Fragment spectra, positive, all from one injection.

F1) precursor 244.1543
{244.153, 0.07} = C12H22NO4+ (precursor),
{176.092, 1.00} = C7H14NO4+ (loss of C5H8),
{174.076, 0.03},
{130.086, 0.40} = C6H12NO2+,
{102.055, 0.81} = C4H8NO2+,
{98.061, 0.03}
Annotation: Ion formula C12H22NO4+; adduct and structure open. Eluted at 139 s.

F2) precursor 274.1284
{257.103, 0.13} = C12H17O6+ (loss of NH3),
{256.117, 0.63},
{242.102, 0.12},
{239.092, 0.21} = C12H15O5+ (loss of H2O + NH3),
{224.091, 0.14} = C11H14NO4+ (loss of CH6O2),
{214.107, 0.15} = C10H16NO4+ (loss of C2H4O2),
{206.081, 0.15} = C11H12NO3+ (loss of CH8O3),
{200.092, 0.09} = C9H14NO4+ (loss of C3H6O2),
{196.097, 0.10} = C10H14NO3+ (loss of C2H6O3),
{183.065, 0.43} = C9H11O4+ (loss of C3H9NO2),
{182.081, 0.11} = C9H12NO3+ (loss of C3H8O3),
{179.070, 0.15} = C10H11O3+ (loss of C2H9NO3),
{167.034, 0.23},
{161.092, 0.44},
{151.039, 0.30},
{144.066, 0.36} = C6H10NO3+,
{139.039, 0.15} = C7H7O3+,
{111.044, 0.09} = C6H7O2+,
{95.050, 0.12} = C6H7O+,
{88.076, 1.00} = C4H10NO+,
{86.097, 0.41} = C5H12N+,
{84.045, 0.32} = C4H6NO+
Annotation: Ion formula C12H20NO6+; adduct and structure open. Eluted at 139 s.

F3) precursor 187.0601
{187.061, 0.27} = C8H11O5+ (precursor),
{169.106, 0.10},
{169.050, 0.16} = C8H9O4+ (loss of H2O),
{155.034, 0.20} = C7H7O4+ (loss of CH4O),
{145.050, 0.12} = C6H9O4+ (loss of C2H2O),
{141.091, 0.06},
{141.055, 0.09} = C7H9O3+ (loss of CH2O2),
{127.075, 0.14},
{127.039, 1.00} = C6H7O3+ (loss of C2H4O2),
{113.024, 0.09} = C5H5O3+ (loss of C3H6O2),
{111.044, 0.20} = C6H7O2+ (loss of C2H4O3),
{109.065, 0.09} = C7H9O+ (loss of CH2O4),
{109.029, 0.17} = C6H5O2+ (loss of C2H6O3),
{101.060, 0.06} = C5H9O2+ (loss of C3H2O3),
{99.044, 0.46} = C5H7O2+ (loss of C3H4O3),
{97.029, 0.13} = C5H5O2+ (loss of C3H6O3),
{95.050, 0.08} = C6H7O+ (loss of C2H4O4),
{86.097, 0.08},
{85.029, 0.20} = C4H5O2+,
{83.050, 0.09} = C5H7O+,
{81.070, 0.09} = C6H9+,
{81.034, 0.34} = C5H5O+
Annotation: Ion formula C8H11O5+; adduct and structure open. Eluted at 140 s.

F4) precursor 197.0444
{197.044, 0.08} = C9H9O5+ (precursor),
{179.106, 0.06},
{179.068, 0.05},
{169.050, 1.00} = C8H9O4+ (loss of CO),
{166.123, 0.08},
{165.101, 0.05},
{155.034, 0.05} = C7H7O4+ (loss of C2H2O),
{152.107, 0.04},
{152.071, 0.05},
{151.076, 0.07},
{141.055, 0.14} = C7H9O3+ (loss of C2O2),
{139.039, 0.07} = C7H7O3+ (loss of C2H2O2),
{138.091, 0.06},
{137.060, 0.11},
{137.023, 0.26} = C7H5O3+ (loss of C2H4O2),
{133.101, 0.05},
{123.081, 0.04},
{123.008, 0.11},
{112.076, 0.07},
{109.065, 0.06} = C7H9O+ (loss of C2O4),
{109.029, 0.04} = C6H5O2+ (loss of C3H4O3),
{95.050, 0.14} = C6H7O+
Annotation: Ion formula C9H9O5+; adduct and structure open. Eluted at 143 s.

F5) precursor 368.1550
{351.114, 0.15},
{350.125, 0.10},
{336.164, 0.07},
{333.097, 0.07},
{301.092, 0.22} = C13H17O8+ (loss of CH9NO2),
{269.065, 1.00} = C12H13O7+ (loss of C2H13NO3),
{187.024, 0.10} = C7H7O6+,
{159.029, 0.16} = C6H7O5+,
{143.070, 0.17} = C7H11O3+,
{141.018, 0.07} = C6H5O4+,
{129.055, 0.08} = C6H9O3+,
{125.060, 0.29} = C7H9O2+,
{116.071, 0.25},
{115.076, 0.07} = C6H11O2+,
{111.044, 0.44} = C6H7O2+,
{101.060, 0.07} = C5H9O2+,
{99.045, 0.30} = C5H7O2+,
{97.029, 0.09} = C5H5O2+,
{95.050, 0.14} = C6H7O+,
{87.045, 0.22} = C4H7O2+,
{85.029, 0.32} = C4H5O2+,
{83.050, 0.26} = C5H7O+
Annotation: Ion formula C14H26NO10+; adduct and structure open. Eluted at 148 s.

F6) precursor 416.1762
{381.117, 0.04},
{363.107, 0.04},
{335.112, 0.03},
{317.101, 0.02},
{187.060, 0.11} = C8H11O5+,
{173.045, 0.11} = C7H9O5+,
{169.050, 1.00} = C8H9O4+,
{163.060, 0.04},
{159.065, 0.04} = C7H11O4+,
{155.034, 0.13} = C7H7O4+,
{145.050, 0.11} = C6H9O4+,
{141.055, 0.11} = C7H9O3+,
{127.039, 0.10} = C6H7O3+,
{113.060, 0.02},
{111.044, 0.06} = C6H7O2+,
{99.045, 0.15} = C5H7O2+,
{97.029, 0.02},
{85.029, 0.06} = C4H5O2+
Annotation: C15H30NO12+; most likely C15H26O12 as [M+NH4]+. No structure assigned. Eluted at 150 s.

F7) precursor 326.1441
{277.092, 0.20} = C11H17O8+ (loss of CH7NO),
{259.081, 0.45} = C11H15O7+ (loss of CH9NO2),
{245.065, 0.20},
{241.071, 0.71} = C11H13O6+ (loss of CH11NO3),
{227.055, 0.22} = C10H11O6+ (loss of C2H13NO3),
{223.060, 0.24} = C11H11O5+,
{213.076, 0.21} = C10H13O5+,
{209.044, 0.54} = C10H9O5+,
{199.060, 0.28} = C9H11O5+,
{181.050, 1.00} = C9H9O4+,
{169.050, 0.33} = C8H9O4+,
{167.034, 0.15} = C8H7O4+,
{153.055, 0.47} = C8H9O3+,
{149.023, 0.17} = C8H5O3+,
{139.039, 0.94} = C7H7O3+,
{129.055, 0.16} = C6H9O3+,
{127.039, 0.25} = C6H7O3+,
{121.029, 0.19} = C7H5O2+,
{115.039, 0.33} = C5H7O3+,
{111.044, 0.28} = C6H7O2+,
{101.060, 0.36} = C5H9O2+,
{97.029, 0.14} = C5H5O2+
Annotation: C12H24NO9+; most likely C12H20O9 as [M+NH4]+. No structure assigned. Eluted at 151 s.

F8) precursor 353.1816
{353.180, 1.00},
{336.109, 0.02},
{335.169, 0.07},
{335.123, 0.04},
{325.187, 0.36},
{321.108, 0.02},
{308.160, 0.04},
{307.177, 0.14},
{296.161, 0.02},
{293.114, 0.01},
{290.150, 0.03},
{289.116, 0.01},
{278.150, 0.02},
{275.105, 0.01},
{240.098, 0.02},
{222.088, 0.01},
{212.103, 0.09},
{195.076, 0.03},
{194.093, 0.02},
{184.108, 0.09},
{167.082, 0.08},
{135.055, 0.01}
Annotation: Unassigned. Eluted at 154 s.

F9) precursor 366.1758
{349.139, 0.14},
{188.128, 0.14},
{188.092, 0.73} = C8H14NO4+,
{179.034, 0.25} = C9H7O4+,
{174.113, 1.00} = C8H16NO3+,
{170.081, 0.78} = C8H12NO3+,
{168.066, 0.14} = C8H10NO3+,
{152.070, 0.12} = C8H10NO2+,
{146.081, 0.15} = C6H12NO3+,
{138.055, 0.31} = C7H8NO2+,
{132.102, 0.16} = C6H14NO2+,
{128.071, 0.40} = C6H10NO2+,
{126.055, 0.33} = C6H8NO2+,
{116.071, 0.13} = C5H10NO2+,
{112.076, 0.12} = C6H10NO+,
{111.044, 0.51} = C6H7O2+,
{110.061, 0.16} = C6H8NO+,
{98.061, 0.17} = C5H8NO+,
{88.076, 0.38} = C4H10NO+,
{85.029, 0.14} = C4H5O2+,
{84.045, 0.19} = C4H6NO+,
{83.050, 0.43} = C5H7O+
Annotation: Ion formula C15H28NO9+; adduct and structure open. Likely class: Organooxygen compounds. Eluted at 154 s.

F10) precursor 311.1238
{311.125, 1.00} = C14H19N2O6+ (precursor),
{294.136, 0.20},
{294.098, 0.19} = C14H16NO6+ (loss of NH3),
{293.150, 0.42},
{293.114, 0.54} = C14H17N2O5+ (loss of H2O),
{279.135, 0.28},
{279.099, 0.33} = C13H15N2O5+ (loss of CH4O),
{275.134, 0.13},
{275.107, 0.15},
{265.119, 0.24} = C13H17N2O4+ (loss of CH2O2),
{261.123, 0.12},
{251.140, 0.12},
{251.104, 0.19} = C12H15N2O4+ (loss of C2H4O2),
{248.092, 0.12} = C13H14NO4+ (loss of CH5NO2),
{247.108, 0.11} = C13H15N2O3+ (loss of CH2O2 + H2O),
{235.108, 0.14} = C12H15N2O3+ (loss of C2H4O3),
{234.109, 0.20},
{128.043, 0.13},
{127.039, 0.20} = C6H7O3+,
{124.076, 0.35} = C7H10NO+,
{98.060, 0.11} = C5H8NO+,
{97.029, 0.15} = C5H5O2+
Annotation: Ion formula C14H19N2O6+; adduct and structure open. Eluted at 164 s.

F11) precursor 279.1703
{279.172, 0.51} = C15H23N2O3+ (precursor),
{262.144, 1.00} = C15H20NO3+ (loss of NH3),
{261.159, 0.03},
{261.123, 0.19},
{261.086, 0.04},
{247.143, 0.05},
{247.108, 0.14},
{234.149, 0.05} = C14H20NO2+ (loss of CH3NO),
{234.112, 0.03},
{233.130, 0.03},
{230.118, 0.22} = C14H16NO2+ (loss of CH7NO),
{219.114, 0.03},
{219.101, 0.03},
{217.120, 0.04},
{216.102, 0.03},
{202.123, 0.66} = C13H16NO+ (loss of C2H7NO2),
{190.123, 0.03},
{174.128, 0.08} = C12H16N+,
{174.091, 0.08} = C11H12NO+,
{149.024, 0.03},
{147.092, 0.07} = C9H11N2+,
{111.044, 0.03}
Annotation: Ion formula C15H23N2O3+; adduct and structure open. Eluted at 168 s.

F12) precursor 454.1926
{454.191, 0.12} = C18H32NO12+ (precursor),
{437.158, 0.05},
{419.141, 0.05},
{236.113, 0.13} = C9H18NO6+,
{204.087, 0.74} = C8H14NO5+,
{187.060, 0.19} = C8H11O5+,
{186.076, 0.45} = C8H12NO4+,
{169.050, 0.14} = C8H9O4+,
{168.065, 0.17} = C8H10NO3+,
{159.065, 0.06} = C7H11O4+,
{155.034, 0.07} = C7H7O4+,
{144.066, 0.37} = C6H10NO3+,
{141.055, 0.06} = C7H9O3+,
{138.055, 0.59} = C7H8NO2+,
{127.039, 0.27} = C6H7O3+,
{126.055, 1.00} = C6H8NO2+,
{111.044, 0.07} = C6H7O2+,
{99.045, 0.13} = C5H7O2+,
{98.061, 0.08} = C5H8NO+,
{97.029, 0.04} = C5H5O2+,
{96.045, 0.09} = C5H6NO+,
{84.045, 0.27} = C4H6NO+
Annotation: C18H32NO12+; most likely C18H31NO12 as [M+H]+. No structure assigned. Eluted at 170 s.

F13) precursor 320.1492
{320.149, 1.00} = C17H22NO5+ (precursor),
{303.135, 0.02},
{302.176, 0.01},
{302.141, 0.02},
{302.109, 0.03},
{285.095, 0.02},
{276.160, 0.11} = C16H22NO3+ (loss of CO2),
{258.149, 0.25} = C16H20NO2+ (loss of CH2O3),
{256.135, 0.02},
{248.128, 0.02},
{246.149, 0.03},
{240.139, 0.05} = C16H18NO+ (loss of CH4O4),
{239.091, 0.02},
{230.154, 0.67} = C15H20NO+ (loss of C2H2O4),
{230.117, 0.02},
{216.103, 0.01},
{202.159, 0.05} = C14H20N+,
{202.123, 0.08} = C13H16NO+,
{130.087, 0.01},
{126.055, 0.02},
{110.061, 0.02},
{96.081, 0.03} = C6H10N+
Annotation: C17H22NO5+; most likely C17H21NO5 as [M+H]+. No structure assigned. Eluted at 173 s.

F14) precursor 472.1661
{233.066, 0.08} = C9H13O7+,
{197.045, 1.00} = C9H9O5+,
{169.050, 0.17} = C8H9O4+,
{155.034, 0.27} = C7H7O4+,
{137.023, 0.04} = C7H5O3+,
{127.039, 0.51} = C6H7O3+,
{113.024, 0.04},
{111.044, 0.02},
{99.045, 0.02},
{95.013, 0.04} = C5H3O2+,
{85.029, 0.06} = C4H5O2+
Annotation: C17H30NO14+; most likely C17H26O14 as [M+NH4]+. No structure assigned. Eluted at 173 s.

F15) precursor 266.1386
{266.139, 1.00} = C14H20NO4+ (precursor),
{249.124, 0.04},
{248.128, 0.41} = C14H18NO3+ (loss of H2O),
{248.092, 0.11},
{234.112, 0.34} = C13H16NO3+ (loss of CH4O),
{234.077, 0.05},
{230.117, 0.05} = C14H16NO2+ (loss of 2 H2O),
{220.133, 0.04} = C13H18NO2+ (loss of CH2O2),
{220.096, 0.04} = C12H14NO3+ (loss of C2H6O),
{216.102, 0.04} = C13H14NO2+ (loss of CH6O2),
{206.117, 0.06} = C12H16NO2+ (loss of C2H4O2),
{206.081, 0.05} = C11H12NO3+ (loss of C3H8O),
{204.102, 0.03} = C12H14NO2+ (loss of C2H6O2),
{192.101, 0.05} = C11H14NO2+ (loss of C3H6O2),
{188.106, 0.04},
{178.086, 0.03},
{174.091, 0.03} = C11H12NO+ (loss of C3H8O3),
{157.050, 0.03} = C7H9O4+,
{124.076, 0.03} = C7H10NO+,
{115.076, 0.04} = C6H11O2+,
{113.060, 0.05} = C6H9O2+,
{111.044, 0.05} = C6H7O2+
Annotation: Ion formula C14H20NO4+; adduct and structure open. Eluted at 179 s.

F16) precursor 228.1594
{228.159, 1.00} = C12H22NO3+ (precursor),
{210.184, 0.06},
{210.149, 0.21} = C12H20NO2+ (loss of H2O),
{210.112, 0.13},
{210.077, 0.07},
{196.096, 0.04},
{182.082, 0.05},
{178.123, 0.04} = C11H16NO+ (loss of CH6O2),
{168.102, 0.04} = C9H14NO2+ (loss of C3H8O),
{168.065, 0.06},
{156.102, 0.06} = C8H14NO2+ (loss of C4H8O),
{154.123, 0.26} = C9H16NO+ (loss of C3H6O2),
{154.086, 0.06} = C8H12NO2+ (loss of C4H10O),
{150.055, 0.05},
{136.112, 0.34} = C9H14N+ (loss of C3H8O3),
{136.076, 0.04},
{133.101, 0.14} = C10H13+ (loss of C2H9NO3),
{119.086, 0.17} = C9H11+,
{105.070, 0.05} = C8H9+,
{94.066, 0.04} = C6H8N+,
{93.070, 0.04} = C7H9+,
{91.055, 0.04} = C7H7+
Annotation: C12H22NO3+; most likely C12H21NO3 as [M+H]+. No structure assigned. Eluted at 180 s.

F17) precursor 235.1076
{235.108, 0.41} = C12H15N2O3+ (precursor),
{218.081, 0.08} = C12H12NO3+ (loss of NH3),
{217.133, 0.05},
{217.098, 0.13} = C12H13N2O2+ (loss of H2O),
{203.118, 0.05},
{199.181, 0.05},
{186.055, 0.04} = C11H8NO2+ (loss of CH7NO),
{175.087, 1.00} = C10H11N2O+ (loss of C2H4O2),
{158.060, 0.41} = C10H8NO+ (loss of C2H7NO2),
{157.076, 0.12} = C10H9N2+ (loss of C2H6O3),
{143.118, 0.06},
{132.044, 0.10} = C8H6NO+,
{130.065, 0.19} = C9H8N+,
{114.092, 0.02},
{94.066, 0.02}
Annotation: Ion formula C12H15N2O3+; adduct and structure open. Eluted at 183 s.

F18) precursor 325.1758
{325.178, 0.89} = C16H25N2O5+ (precursor),
{308.113, 0.13},
{307.166, 0.14} = C16H23N2O4+ (loss of H2O),
{307.128, 0.24},
{293.150, 0.10} = C15H21N2O4+ (loss of CH4O),
{293.113, 0.21},
{279.134, 0.07},
{278.139, 0.39} = C15H20NO4+ (loss of CH5NO),
{275.139, 0.07} = C15H19N2O3+ (loss of CH6O2),
{275.103, 0.08},
{265.118, 0.09} = C13H17N2O4+ (loss of C3H8O),
{262.108, 0.08} = C14H16NO4+ (loss of C2H9NO),
{250.144, 0.12} = C14H20NO3+ (loss of C2H5NO2),
{247.145, 0.08} = C14H19N2O2+ (loss of C2H6O3),
{218.118, 0.24} = C13H16NO2+,
{190.123, 0.08} = C12H16NO+,
{173.096, 0.10} = C12H13O+,
{155.070, 0.13} = C8H11O3+,
{153.102, 0.55} = C8H13N2O+,
{136.076, 1.00} = C8H10NO+,
{124.076, 0.17} = C7H10NO+,
{108.081, 0.11} = C7H10N+
Annotation: Ion formula C16H25N2O5+; adduct and structure open. Eluted at 185 s.

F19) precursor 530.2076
{249.097, 0.24} = C10H17O7+,
{233.065, 0.15} = C9H13O7+,
{231.086, 0.45} = C10H15O6+,
{217.071, 0.30} = C9H13O6+,
{215.055, 0.07} = C9H11O6+,
{199.060, 0.44} = C9H11O5+,
{197.044, 1.00} = C9H9O5+,
{185.044, 0.08} = C8H9O5+,
{183.065, 0.06} = C9H11O4+,
{181.049, 0.12} = C9H9O4+,
{171.065, 0.35} = C8H11O4+,
{169.050, 0.43} = C8H9O4+,
{155.034, 0.09} = C7H7O4+,
{153.055, 0.09} = C8H9O3+,
{139.039, 0.30} = C7H7O3+,
{137.023, 0.08} = C7H5O3+,
{127.039, 0.60} = C6H7O3+,
{121.029, 0.06} = C7H5O2+,
{111.044, 0.14} = C6H7O2+,
{99.044, 0.05} = C5H7O2+,
{95.013, 0.06} = C5H3O2+,
{93.034, 0.06} = C6H5O+
Annotation: C20H36NO15+; most likely C20H32O15 as [M+NH4]+. No structure assigned. Likely class: Organooxygen compounds. Eluted at 187 s.

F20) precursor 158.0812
{158.082, 1.00} = C7H12NO3+ (precursor),
{141.092, 0.01},
{140.107, 0.03},
{140.053, 0.13},
{130.086, 0.02} = C6H12NO2+ (loss of CO),
{126.055, 0.04} = C6H8NO2+ (loss of CH4O),
{125.003, 0.05},
{116.071, 0.01} = C5H10NO2+ (loss of C2H2O),
{112.112, 0.01},
{106.992, 0.04},
{102.092, 0.01},
{98.097, 0.01},
{98.061, 0.20} = C5H8NO+ (loss of C2H4O2),
{97.102, 0.01},
{97.065, 0.01},
{97.029, 0.01},
{97.008, 0.03},
{95.086, 0.07},
{87.045, 0.30} = C4H7O2+ (loss of C3H5NO),
{84.045, 0.03} = C4H6NO+ (loss of C3H6O2),
{81.071, 0.01},
{78.998, 0.01}
Annotation: Ion formula C7H12NO3+; adduct and structure open. Eluted at 188 s.

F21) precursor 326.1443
{309.142, 0.17},
{308.113, 0.24},
{259.081, 1.00} = C11H15O7+ (loss of CH9NO2),
{255.080, 0.16},
{245.065, 0.84} = C10H13O7+ (loss of C2H11NO2),
{238.053, 0.11},
{237.069, 0.12},
{227.055, 0.22},
{213.075, 0.17},
{199.060, 0.45} = C9H11O5+,
{195.029, 0.21} = C9H7O5+,
{185.045, 0.40},
{176.094, 0.14},
{171.065, 0.22} = C8H11O4+,
{167.034, 0.53} = C8H7O4+,
{155.034, 0.88} = C7H7O4+,
{153.055, 0.11} = C8H9O3+,
{139.039, 0.38} = C7H7O3+,
{127.039, 0.38} = C6H7O3+,
{115.039, 0.35} = C5H7O3+,
{111.044, 0.22} = C6H7O2+,
{75.045, 0.34} = C3H7O2+
Annotation: C12H24NO9+; most likely C12H20O9 as [M+NH4]+. No structure assigned. Eluted at 189 s.

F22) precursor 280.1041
{280.103, 0.88} = C11H14N5O4+ (precursor),
{262.179, 0.02},
{262.143, 0.04},
{262.107, 0.05},
{248.130, 0.03},
{248.073, 0.10},
{234.112, 0.02},
{230.081, 0.02},
{220.082, 0.42},
{216.049, 0.02},
{206.067, 0.14} = C8H8N5O2+ (loss of C3H6O2),
{202.086, 0.03},
{188.057, 1.00} = C8H6N5O+ (loss of C3H8O3),
{181.097, 0.06} = C9H13N2O2+ (loss of C2HN3O2),
{160.062, 0.05} = C7H6N5+,
{148.095, 0.03},
{145.050, 0.03},
{136.062, 0.35} = C5H6N5+,
{127.039, 0.04},
{113.024, 0.12} = C5H5O3+
Annotation: C11H14N5O4+; most likely C11H13N5O4 as [M+H]+. No structure assigned. Eluted at 196 s.
Ranked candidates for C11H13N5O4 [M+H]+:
  COC(=O)CC(Nc1ncnc2nc[nH]c12)C(=O)OC (in silico) (0.17)
  not listed (0.83)

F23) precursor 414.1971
{397.159, 0.10},
{397.112, 0.09},
{379.140, 0.16},
{379.102, 0.14},
{361.128, 0.14},
{333.134, 0.11},
{333.096, 0.09},
{239.054, 0.10},
{201.076, 0.83} = C9H13O5+,
{187.060, 0.26} = C8H11O5+,
{169.050, 1.00} = C8H9O4+,
{159.065, 0.08} = C7H11O4+,
{155.034, 0.35} = C7H7O4+,
{141.055, 0.42} = C7H9O3+,
{127.039, 0.27} = C6H7O3+,
{113.024, 0.11} = C5H5O3+,
{111.044, 0.23} = C6H7O2+,
{101.060, 0.08} = C5H9O2+,
{99.045, 0.15} = C5H7O2+,
{85.029, 0.12} = C4H5O2+,
{83.050, 0.08} = C5H7O+,
{75.045, 0.52} = C3H7O2+
Annotation: C16H32NO11+; most likely C16H28O11 as [M+NH4]+. No structure assigned. Eluted at 202 s.

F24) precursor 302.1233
{285.133, 0.60},
{285.097, 1.00} = C13H17O7+ (loss of NH3),
{284.187, 0.31},
{267.123, 0.76},
{267.087, 0.54} = C13H15O6+ (loss of H2O + NH3),
{253.071, 0.28} = C12H13O6+ (loss of CH7NO),
{249.113, 0.55},
{239.092, 0.39} = C12H15O5+ (loss of CH5NO2),
{231.102, 0.25},
{221.117, 0.25},
{221.081, 0.30} = C12H13O4+ (loss of CH7NO3),
{207.065, 0.48} = C11H11O4+ (loss of C2H9NO3),
{179.070, 0.36} = C10H11O3+,
{157.050, 0.57} = C7H9O4+,
{155.034, 0.38} = C7H7O4+,
{151.076, 0.42} = C9H11O2+,
{143.118, 0.33},
{123.081, 0.28} = C8H11O+,
{113.060, 0.82} = C6H9O2+,
{99.045, 0.56} = C5H7O2+,
{97.029, 0.34} = C5H5O2+,
{95.050, 0.25} = C6H7O+
Annotation: Ion formula C13H20NO7+; adduct and structure open. Eluted at 202 s.

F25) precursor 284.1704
{267.145, 0.21} = C11H23O7+ (loss of NH3),
{266.173, 0.04},
{266.142, 0.06},
{266.103, 0.10},
{252.121, 0.05},
{252.086, 0.05},
{249.111, 0.04},
{248.165, 0.03},
{238.106, 0.04},
{234.112, 0.03},
{224.091, 0.05},
{220.098, 0.04},
{210.149, 0.12},
{206.117, 0.03},
{206.081, 0.05},
{192.101, 0.04},
{178.086, 0.05},
{161.081, 0.06},
{133.086, 0.17} = C6H13O3+,
{117.055, 1.00} = C5H9O3+,
{89.060, 0.17} = C4H9O2+,
{87.044, 0.03}
Annotation: C11H26NO7+; most likely C11H22O7 as [M+NH4]+. No structure assigned. Eluted at 203 s.

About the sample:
Source given for the study: environmental samples
Mass spectrometer: Q Exactive
Extract: solid-phase extraction, PPL cartridge
Material: seawater dissolved organic matter
Setting: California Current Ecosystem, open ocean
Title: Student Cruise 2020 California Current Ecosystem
